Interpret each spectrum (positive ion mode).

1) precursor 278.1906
data = [(84.0806, 7, "C5H10N+"), (91.0541, 21, "C7H7+ benzyl/tropylium"), (105.0698, 21, "C8H9+"), (117.0698, 23, "C9H9+"), (129.0699, 4, "C10H9+"), (155.0857, 9, "C12H11+"), (178.0775, 3), (179.0856, 4, "C14H11+"), (191.0856, 15, "C15H11+"), (193.1012, 2, "C15H13+"), (205.1016, 7, "C16H13+ (*C=C1c2ccccc2CCc2ccccc21)"), (207.1170, 3, "C16H15+ (*C=C1c2ccccc2CCc2ccccc21)"), (218.1080, 6), (233.1326, 69, "C18H17+"), (278.1909, 100, "C20H24N+ precursor")]
Annotation: [M+H]+ of Amitriptyline (C20H23N); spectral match. CN(C)CCC=C1c2ccccc2CCc2ccccc21. It comes off at 628 s.

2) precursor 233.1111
data = [(83.0854, 2), (151.0326, 61, "C7H7N2S+"), (159.1173, 1), (173.0961, 2), (173.1332, 1), (187.1113, 1), (233.1115, 100, "C13H17N2S+ precursor")]
Annotation: Ion C13H17N2S+, likely [M+H]+ of C13H16N2S; structure open. Confidence 0.96. It comes off at 632 s.
Ranked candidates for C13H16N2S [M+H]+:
N-Cyclohexyl-1,3-benzothiazol-2-amine, c1ccc2sc(NC3CCCCC3)nc2c1 33%
other 67%

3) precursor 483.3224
data = [(127.0393, 5, "C6H7O3+"), (145.0493, 5, "C6H9O4+"), (152.1070, 3, "C9H14NO+"), (163.1116, 2, "C11H15O+"), (186.1127, 12, "C9H16NO3+"), (187.1155, 3), (437.3251, 2), (447.3007, 4, "C29H39N2O2+"), (455.3376, 3), (464.3117, 2), (465.3105, 12, "C29H41N2O3+"), (483.3223, 100, "C29H43N2O4+ precursor")]
Annotation: Composition C29H43N2O4+; not identified further. Confidence 0.91. It comes off at 637 s.

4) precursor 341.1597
data = [(123.0815, 2), (133.0293, 3), (145.1015, 2), (149.0235, 38, "C8H5O3+"), (159.1176, 3), (161.1075, 2), (163.1118, 6, "C11H15O+"), (167.0337, 4, "C8H7O4+"), (175.0757, 2), (193.0498, 100, "C10H9O4+"), (205.1226, 6, "C13H17O2+"), (235.0957, 2), (239.1068, 2), (239.1438, 2), (243.0686, 3), (253.1070, 55, "C13H17O5+"), (255.0863, 20, "C12H15O6+"), (257.0833, 4), (267.1394, 2), (279.1229, 65, "C15H19O5+"), (281.1175, 3), (281.1525, 4), (295.1701, 4)]
Annotation: Ion C17H25O7+, likely [M+H]+ of C17H24O7; structure open. Confidence 0.95. It comes off at 640 s.

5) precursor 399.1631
data = [(105.0697, 5, "C8H9+"), (107.0853, 6, "C8H11+"), (109.0258, 6, "C4H6NaO2+"), (109.0651, 5, "C7H9O+"), (121.1011, 5, "C9H13+"), (127.0366, 7, "C4H8NaO3+"), (131.0858, 5, "C10H11+"), (149.0225, 6, "C8H5O3+"), (157.0472, 6, "C5H10NaO4+"), (161.0956, 6, "C11H13O+"), (191.0696, 7, "C11H11O3+"), (195.0630, 64, "C8H12NaO4+"), (209.0787, 46, "C9H14NaO4+"), (213.0735, 54, "C8H14NaO5+"), (227.0894, 92, "C9H16NaO5+"), (255.0480, 29, "C9H12NaO7+"), (255.1381, 5), (279.1387, 6), (281.0996, 50, "C12H18NaO6+"), (283.0790, 8, "C11H16NaO7+"), (295.1154, 82, "C13H20NaO6+"), (299.1108, 35, "C12H20NaO7+"), (307.1349, 5), (313.1263, 100, "C13H22NaO7+"), (353.1782, 6), (381.1691, 6), (381.2092, 5), (399.1640, 89, "C17H28NaO9+ precursor")]
Annotation: Ion C17H28NaO9+, likely [M+Na]+ of C17H28O9; structure open. Confidence 0.96. It comes off at 641 s.
Ranked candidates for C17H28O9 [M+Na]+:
COC(=O)CC(C)OC(=O)CC(C)OC(=O)CC(C)OC(=O)CC(C)O (in silico) 20%
other 80%

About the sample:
Source given for the study: environmental samples
MS platform: Q Exactive
Preparation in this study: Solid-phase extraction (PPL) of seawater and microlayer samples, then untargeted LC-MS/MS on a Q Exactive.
Material: total organic matter
Setting: seaspray mesocosm
Extract: solid-phase extraction (PPL)
Title: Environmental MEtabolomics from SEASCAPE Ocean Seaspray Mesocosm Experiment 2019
